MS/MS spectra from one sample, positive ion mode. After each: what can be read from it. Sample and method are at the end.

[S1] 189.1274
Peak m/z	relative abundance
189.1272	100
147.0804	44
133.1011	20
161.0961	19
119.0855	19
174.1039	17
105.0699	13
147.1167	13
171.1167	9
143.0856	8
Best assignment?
The ion is C13H17O+. Observed at 3.2 min.
Peak formulas, by exact mass: m/z 105.0699 C8H9+ (loss of C5H8O); m/z 119.0855 C9H11+ (loss of C4H6O); m/z 143.0856 C11H11+ (loss of C2H6O); m/z 147.0804 C10H11O+ (loss of C3H6); m/z 161.0961 C11H13O+ (loss of C2H4); m/z 171.1167 C13H15+ (loss of H2O); m/z 174.1039 C12H14O+•; m/z 189.1272 C13H17O+ precursor

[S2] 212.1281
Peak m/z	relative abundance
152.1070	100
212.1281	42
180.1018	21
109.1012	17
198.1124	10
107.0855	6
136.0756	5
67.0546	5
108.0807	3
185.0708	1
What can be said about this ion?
C11H18NO3+; most likely C11H17NO3 as [M+H]+. No structure assigned. Observed at 3.0 min.
Peak formulas, by exact mass: m/z 67.0546 C5H7+; m/z 107.0855 C8H11+; m/z 109.1012 C8H13+; m/z 136.0756 C8H10NO+ (loss of C3H8O2); m/z 152.1070 C9H14NO+ (loss of C2H4O2); m/z 180.1018 C10H14NO2+ (loss of CH4O); m/z 198.1124 C10H16NO3+ (loss of CH2); m/z 212.1281 C11H18NO3+ precursor

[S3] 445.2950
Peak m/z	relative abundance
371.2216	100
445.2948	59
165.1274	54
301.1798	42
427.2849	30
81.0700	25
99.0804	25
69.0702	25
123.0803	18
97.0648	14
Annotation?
Precursor ion composition C27H41O5+; no structure assigned. Observed at 3.0 min.
Peak formulas, by exact mass: m/z 69.0702 C5H9+; m/z 81.0700 C6H9+; m/z 97.0648 C6H9O+; m/z 99.0804 C6H11O+; m/z 123.0803 C8H11O+; m/z 165.1274 C11H17O+; m/z 301.1798 C19H25O3+; m/z 371.2216 C23H31O4+ (loss of C4H10O); m/z 427.2849 C27H39O4+ (loss of H2O); m/z 445.2948 C27H41O5+ precursor

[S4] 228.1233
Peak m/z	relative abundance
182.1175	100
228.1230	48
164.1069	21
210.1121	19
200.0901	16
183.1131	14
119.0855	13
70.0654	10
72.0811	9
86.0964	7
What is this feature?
C11H18NO4+; most likely C11H17NO4 as [M+H]+. No structure assigned. Observed at 2.5 min.
Peak formulas, by exact mass: m/z 70.0654 C4H8N+; m/z 72.0811 C4H10N+; m/z 86.0964 C5H12N+; m/z 119.0855 C9H11+; m/z 164.1069 C10H14NO+ (loss of CH2O2 + H2O); m/z 182.1175 C10H16NO2+ (loss of CH2O2); m/z 210.1121 C11H16NO3+ (loss of H2O); m/z 228.1230 C11H18NO4+ precursor

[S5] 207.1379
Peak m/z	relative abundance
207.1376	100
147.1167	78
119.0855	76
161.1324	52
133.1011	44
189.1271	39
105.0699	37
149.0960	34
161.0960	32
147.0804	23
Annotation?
The ion is C13H19O2+. Observed at 2.6 min.
Peak formulas, by exact mass: m/z 105.0699 C8H9+; m/z 119.0855 C9H11+ (loss of C4H8O2); m/z 147.0804 C10H11O+ (loss of C3H8O); m/z 149.0960 C10H13O+ (loss of C3H6O); m/z 161.0960 C11H13O+ (loss of C2H6O); m/z 189.1271 C13H17O+ (loss of H2O); m/z 207.1376 C13H19O2+ precursor

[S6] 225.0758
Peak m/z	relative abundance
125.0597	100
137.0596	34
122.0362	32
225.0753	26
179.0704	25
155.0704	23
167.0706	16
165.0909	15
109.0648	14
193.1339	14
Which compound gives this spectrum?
C11H13O5+; most likely C11H12O5 as [M+H]+. No structure assigned. Observed at 2.9 min.
Peak formulas, by exact mass: m/z 109.0648 C7H9O+; m/z 122.0362 C7H6O2+•; m/z 125.0597 C7H9O2+; m/z 137.0596 C8H9O2+ (loss of C3H4O3); m/z 155.0704 C8H11O3+ (loss of C3H2O2); m/z 167.0706 C9H11O3+ (loss of C2H2O2); m/z 179.0704 C10H11O3+ (loss of CH2O2); m/z 225.0753 C11H13O5+ precursor

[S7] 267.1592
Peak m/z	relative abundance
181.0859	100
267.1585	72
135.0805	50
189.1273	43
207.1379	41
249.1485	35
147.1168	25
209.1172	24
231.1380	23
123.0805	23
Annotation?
The ion is C15H23O4+. Observed at 3.3 min.
Peak formulas, by exact mass: m/z 123.0805 C8H11O+; m/z 135.0805 C9H11O+; m/z 181.0859 C10H13O3+ (loss of C5H10O); m/z 189.1273 C13H17O+ (loss of C2H6O3); m/z 207.1379 C13H19O2+ (loss of C2H4O2); m/z 209.1172 C12H17O3+ (loss of C3H6O); m/z 231.1380 C15H19O2+ (loss of 2 H2O); m/z 249.1485 C15H21O3+ (loss of H2O); m/z 267.1585 C15H23O4+ precursor

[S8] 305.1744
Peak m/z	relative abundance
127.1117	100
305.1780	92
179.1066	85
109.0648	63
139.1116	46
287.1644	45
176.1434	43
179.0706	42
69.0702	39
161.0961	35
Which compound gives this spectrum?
Unassigned. Observed at 3.0 min.

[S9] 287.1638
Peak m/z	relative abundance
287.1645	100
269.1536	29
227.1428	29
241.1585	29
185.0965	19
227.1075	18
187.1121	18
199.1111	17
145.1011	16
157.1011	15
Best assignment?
Formula only (level 4): ion C18H23O3+; adduct uncertain. Observed at 3.5 min.
Peak formulas, by exact mass: m/z 157.1011 C12H13+; m/z 185.0965 C13H13O+; m/z 187.1121 C13H15O+; m/z 199.1111 C14H15O+ (loss of C4H8O2); m/z 227.1075 C15H15O2+ (loss of C3H8O); m/z 227.1428 C16H19O+ (loss of C2H4O2); m/z 241.1585 C17H21O+ (loss of CH2O2); m/z 269.1536 C18H21O2+ (loss of H2O); m/z 287.1645 C18H23O3+ precursor

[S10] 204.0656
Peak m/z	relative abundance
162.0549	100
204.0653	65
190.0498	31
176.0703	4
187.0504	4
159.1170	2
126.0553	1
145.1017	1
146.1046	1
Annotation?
C11H10NO3+; most likely C11H9NO3 as [M+H]+. No structure assigned. Class: Quinolines and derivatives. Observed at 2.7 min.
Peak formulas, by exact mass: m/z 162.0549 C9H8NO2+ (loss of C2H2O); m/z 176.0703 C10H10NO2+ (loss of CO); m/z 190.0498 C10H8NO3+ (loss of CH2); m/z 204.0653 C11H10NO3+ precursor

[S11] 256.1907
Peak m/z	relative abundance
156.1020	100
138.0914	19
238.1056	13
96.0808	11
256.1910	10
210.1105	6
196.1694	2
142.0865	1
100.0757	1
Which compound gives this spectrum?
The ion is C14H26NO3+. Observed at 2.9 min.
Peak formulas, by exact mass: m/z 96.0808 C6H10N+; m/z 138.0914 C8H12NO+; m/z 156.1020 C8H14NO2+; m/z 256.1910 C14H26NO3+ precursor

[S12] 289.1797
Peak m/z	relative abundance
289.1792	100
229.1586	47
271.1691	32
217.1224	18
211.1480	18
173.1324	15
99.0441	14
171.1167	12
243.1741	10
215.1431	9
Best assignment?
The ion is C18H25O3+. Observed at 3.4 min.
Peak formulas, by exact mass: m/z 99.0441 C5H7O2+; m/z 171.1167 C13H15+; m/z 211.1480 C16H19+ (loss of C2H6O3); m/z 215.1431 C15H19O+ (loss of C3H6O2); m/z 217.1224 C14H17O2+ (loss of C4H8O); m/z 229.1586 C16H21O+ (loss of C2H4O2); m/z 243.1741 C17H23O+ (loss of CH2O2); m/z 271.1691 C18H23O2+ (loss of H2O); m/z 289.1792 C18H25O3+ precursor

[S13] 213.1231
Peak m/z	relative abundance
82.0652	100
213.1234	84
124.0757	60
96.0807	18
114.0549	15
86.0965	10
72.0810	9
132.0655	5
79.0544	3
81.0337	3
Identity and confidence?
The ion is C10H17N2O3+. Class: Carboxylic acids and derivatives. Observed at 3.2 min.
Peak formulas, by exact mass: m/z 72.0810 C4H10N+; m/z 82.0652 C5H8N+; m/z 86.0965 C5H12N+; m/z 96.0807 C6H10N+; m/z 114.0549 C5H8NO2+ (loss of C5H9NO); m/z 124.0757 C7H10NO+ (loss of C3H7NO2); m/z 132.0655 C5H10NO3+ (loss of C5H7N); m/z 213.1234 C10H17N2O3+ precursor

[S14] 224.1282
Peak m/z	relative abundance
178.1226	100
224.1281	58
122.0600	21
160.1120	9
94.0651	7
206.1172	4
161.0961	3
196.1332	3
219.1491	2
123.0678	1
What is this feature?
The ion is C12H18NO3+. Observed at 2.7 min.
Peak formulas, by exact mass: m/z 94.0651 C6H8N+; m/z 122.0600 C7H8NO+; m/z 160.1120 C11H14N+ (loss of CH2O2 + H2O); m/z 178.1226 C11H16NO+ (loss of CH2O2); m/z 206.1172 C12H16NO2+ (loss of H2O); m/z 224.1281 C12H18NO3+ precursor

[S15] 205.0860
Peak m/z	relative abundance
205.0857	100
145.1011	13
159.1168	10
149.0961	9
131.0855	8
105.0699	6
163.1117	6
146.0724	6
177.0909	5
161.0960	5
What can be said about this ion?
The ion is C12H13O3+. Observed at 2.7 min.
Peak formulas, by exact mass: m/z 105.0699 C8H9+; m/z 131.0855 C10H11+ (loss of C2H2O3); m/z 146.0724 C10H10O+•; m/z 149.0961 C10H13O+ (loss of C2O2); m/z 161.0960 C11H13O+ (loss of CO2); m/z 177.0909 C11H13O2+ (loss of CO); m/z 205.0857 C12H13O3+ precursor

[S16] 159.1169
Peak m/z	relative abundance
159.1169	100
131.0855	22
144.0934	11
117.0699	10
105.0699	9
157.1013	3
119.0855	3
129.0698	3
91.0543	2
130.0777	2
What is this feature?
The ion is C12H15+. Observed at 2.8 min.
Peak formulas, by exact mass: m/z 91.0543 C7H7+ (loss of C5H8); m/z 105.0699 C8H9+ (loss of C4H6); m/z 117.0699 C9H9+ (loss of C3H6); m/z 119.0855 C9H11+ (loss of C3H4); m/z 129.0698 C10H9+ (loss of C2H6); m/z 131.0855 C10H11+ (loss of C2H4); m/z 144.0934 C11H12+•

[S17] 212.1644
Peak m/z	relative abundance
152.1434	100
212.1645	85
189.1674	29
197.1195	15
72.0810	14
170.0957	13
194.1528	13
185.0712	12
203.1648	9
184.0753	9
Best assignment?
The ion is C12H22NO2+. Observed at 2.7 min.
Peak formulas, by exact mass: m/z 72.0810 C4H10N+; m/z 152.1434 C10H18N+ (loss of C2H4O2); m/z 212.1645 C12H22NO2+ precursor

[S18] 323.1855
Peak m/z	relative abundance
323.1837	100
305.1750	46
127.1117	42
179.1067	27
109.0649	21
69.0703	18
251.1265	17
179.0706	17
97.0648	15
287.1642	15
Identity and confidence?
Best ion formula, uncertain: C18H27O5+. Observed at 3.0 min.
Peak formulas, by exact mass: m/z 69.0703 C5H9+; m/z 97.0648 C6H9O+; m/z 109.0649 C7H9O+; m/z 127.1117 C8H15O+; m/z 179.0706 C10H11O3+; m/z 179.1067 C11H15O2+; m/z 287.1642 C18H23O3+ (loss of 2 H2O); m/z 305.1750 C18H25O4+ (loss of H2O); m/z 323.1837 C18H27O5+ precursor

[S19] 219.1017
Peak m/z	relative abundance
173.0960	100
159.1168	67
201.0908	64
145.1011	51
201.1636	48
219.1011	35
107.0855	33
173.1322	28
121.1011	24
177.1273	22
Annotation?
The ion is C13H15O3+. Observed at 3.4 min.
Peak formulas, by exact mass: m/z 107.0855 C8H11+; m/z 173.0960 C12H13O+ (loss of CH2O2); m/z 201.0908 C13H13O2+ (loss of H2O); m/z 219.1011 C13H15O3+ precursor

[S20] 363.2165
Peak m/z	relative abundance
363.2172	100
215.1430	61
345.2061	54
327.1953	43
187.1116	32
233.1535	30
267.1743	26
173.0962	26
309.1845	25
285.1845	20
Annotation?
C21H31O5+; most likely C21H30O5 as [M+H]+. No structure assigned. Observed at 3.3 min.
Peak formulas, by exact mass: m/z 173.0962 C12H13O+; m/z 187.1116 C13H15O+; m/z 215.1430 C15H19O+; m/z 233.1535 C15H21O2+; m/z 267.1743 C19H23O+ (loss of C2H8O4); m/z 285.1845 C19H25O2+ (loss of C2H6O3); m/z 309.1845 C21H25O2+ (loss of 3 H2O); m/z 327.1953 C21H27O3+ (loss of 2 H2O); m/z 345.2061 C21H29O4+ (loss of H2O); m/z 363.2172 C21H31O5+ precursor

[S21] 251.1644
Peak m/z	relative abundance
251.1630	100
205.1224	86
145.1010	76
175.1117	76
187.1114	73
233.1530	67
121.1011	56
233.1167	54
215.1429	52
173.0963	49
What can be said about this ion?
C15H23O3+; most likely C15H22O3 as [M+H]+. No structure assigned. Observed at 2.6 min.
Peak formulas, by exact mass: m/z 173.0963 C12H13O+ (loss of C3H10O2); m/z 175.1117 C12H15O+ (loss of C3H8O2); m/z 187.1114 C13H15O+ (loss of C2H8O2); m/z 205.1224 C13H17O2+ (loss of C2H6O); m/z 215.1429 C15H19O+ (loss of 2 H2O); m/z 233.1530 C15H21O2+ (loss of H2O); m/z 251.1630 C15H23O3+ precursor

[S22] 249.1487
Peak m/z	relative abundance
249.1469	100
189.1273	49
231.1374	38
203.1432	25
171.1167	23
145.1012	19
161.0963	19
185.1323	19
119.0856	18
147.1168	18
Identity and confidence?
No annotation. Observed at 3.3 min.

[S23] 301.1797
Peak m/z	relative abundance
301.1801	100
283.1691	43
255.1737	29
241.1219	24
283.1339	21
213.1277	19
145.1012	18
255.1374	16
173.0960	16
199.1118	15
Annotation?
The ion is C19H25O3+. Observed at 3.4 min.
Peak formulas, by exact mass: m/z 173.0960 C12H13O+; m/z 199.1118 C14H15O+; m/z 213.1277 C15H17O+ (loss of C4H8O2); m/z 241.1219 C16H17O2+ (loss of C3H8O); m/z 255.1374 C17H19O2+ (loss of C2H6O); m/z 255.1737 C18H23O+ (loss of CH2O2); m/z 283.1691 C19H23O2+ (loss of H2O); m/z 301.1801 C19H25O3+ precursor

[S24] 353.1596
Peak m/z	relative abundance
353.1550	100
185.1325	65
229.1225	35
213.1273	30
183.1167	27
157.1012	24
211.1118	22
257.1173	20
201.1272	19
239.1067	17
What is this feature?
Unassigned. Observed at 3.1 min.

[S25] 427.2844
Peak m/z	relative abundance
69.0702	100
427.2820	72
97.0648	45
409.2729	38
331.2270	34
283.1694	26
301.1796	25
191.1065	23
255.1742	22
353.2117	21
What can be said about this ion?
The ion is C27H39O4+. Observed at 3.1 min.
Peak formulas, by exact mass: m/z 69.0702 C5H9+; m/z 97.0648 C6H9O+; m/z 191.1065 C12H15O2+; m/z 255.1742 C18H23O+; m/z 283.1694 C19H23O2+; m/z 301.1796 C19H25O3+; m/z 331.2270 C21H31O3+ (loss of C6H8O); m/z 353.2117 C23H29O3+ (loss of C4H10O); m/z 409.2729 C27H37O3+ (loss of H2O); m/z 427.2820 C27H39O4+ precursor

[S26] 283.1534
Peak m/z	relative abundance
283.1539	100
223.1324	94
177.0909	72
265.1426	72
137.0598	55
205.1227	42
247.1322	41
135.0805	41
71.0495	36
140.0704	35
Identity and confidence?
C15H23O5+; most likely C15H22O5 as [M+H]+. No structure assigned. Observed at 2.5 min.
Peak formulas, by exact mass: m/z 71.0495 C4H7O+; m/z 135.0805 C9H11O+; m/z 137.0598 C8H9O2+; m/z 177.0909 C11H13O2+; m/z 205.1227 C13H17O2+ (loss of C2H6O3); m/z 223.1324 C13H19O3+ (loss of C2H4O2); m/z 247.1322 C15H19O3+ (loss of 2 H2O); m/z 265.1426 C15H21O4+ (loss of H2O); m/z 283.1539 C15H23O5+ precursor
Structure candidates for C15H22O5 [M+H]+, most likely first: 9% CCC1C(=O)OC2OC3(C)CCC4CCCC1C42OO3; 9% artemisinin, CC1CCC2C(C)C(=O)OC3OC4(C)CCC1C32OO4; 7% CC1CCC2CC(=O)OC3(C)OC4(C)CCC1C23OO4; 3% 3,4-dimethyl-5-carboxypropyl-2-furanpentanoic acid, Cc1c(CCCCC(=O)O)oc(CCCC(=O)O)c1C; 72% not listed

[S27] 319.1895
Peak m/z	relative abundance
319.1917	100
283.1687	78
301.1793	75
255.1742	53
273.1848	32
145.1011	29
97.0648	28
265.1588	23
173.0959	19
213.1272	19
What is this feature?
The ion is C19H27O4+. Observed at 3.3 min.
Peak formulas, by exact mass: m/z 97.0648 C6H9O+; m/z 173.0959 C12H13O+; m/z 213.1272 C15H17O+; m/z 255.1742 C18H23O+ (loss of CH2O2 + H2O); m/z 265.1588 C19H21O+ (loss of 3 H2O); m/z 273.1848 C18H25O2+ (loss of CH2O2); m/z 283.1687 C19H23O2+ (loss of 2 H2O); m/z 301.1793 C19H25O3+ (loss of H2O); m/z 319.1917 C19H27O4+ precursor
Structure candidates for C19H26O4 [M+H]+, most likely first: 7% CC12CCC3C(CC(=O)C4(O)C5OC5CCC34C)C1CCC2=O; 3% CC12CCC3C(CC(=O)C4(O)CC(=O)CCC34C)C1CCC2=O; 90% not listed

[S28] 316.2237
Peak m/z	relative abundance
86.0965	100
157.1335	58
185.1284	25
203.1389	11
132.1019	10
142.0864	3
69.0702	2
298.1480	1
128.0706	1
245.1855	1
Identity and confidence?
C15H30N3O4+; most likely C15H29N3O4 as [M+H]+. No structure assigned. Observed at 2.8 min.
Peak formulas, by exact mass: m/z 86.0965 C5H12N+; m/z 132.1019 C6H14NO2+; m/z 157.1335 C8H17N2O+; m/z 185.1284 C9H17N2O2+; m/z 203.1389 C9H19N2O3+
Structure candidates for C15H29N3O4 [M+H]+, most likely first: 13% Leu-Ala-Leu, CC(C)CC(N)C(=O)NC(C)C(=O)NC(CC(C)C)C(=O)O; 87% not listed

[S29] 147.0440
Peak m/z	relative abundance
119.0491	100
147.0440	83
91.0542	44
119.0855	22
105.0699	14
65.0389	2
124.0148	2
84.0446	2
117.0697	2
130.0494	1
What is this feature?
The ion is C9H7O2+. Observed at 2.7 min.
Peak formulas, by exact mass: m/z 91.0542 C7H7+ (loss of C2O2); m/z 119.0491 C8H7O+ (loss of CO); m/z 147.0440 C9H7O2+ precursor

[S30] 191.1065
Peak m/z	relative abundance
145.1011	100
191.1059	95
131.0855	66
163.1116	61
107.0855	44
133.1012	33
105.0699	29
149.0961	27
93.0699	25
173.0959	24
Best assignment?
The ion is C12H15O2+. Observed at 2.7 min.
Peak formulas, by exact mass: m/z 93.0699 C7H9+ (loss of C5H6O2); m/z 105.0699 C8H9+ (loss of C4H6O2); m/z 107.0855 C8H11+ (loss of C4H4O2); m/z 131.0855 C10H11+ (loss of C2H4O2); m/z 149.0961 C10H13O+ (loss of C2H2O); m/z 163.1116 C11H15O+ (loss of CO); m/z 173.0959 C12H13O+ (loss of H2O); m/z 191.1059 C12H15O2+ precursor

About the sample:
Source given for the study: environmental samples
Acquired on: Q Exactive
Method: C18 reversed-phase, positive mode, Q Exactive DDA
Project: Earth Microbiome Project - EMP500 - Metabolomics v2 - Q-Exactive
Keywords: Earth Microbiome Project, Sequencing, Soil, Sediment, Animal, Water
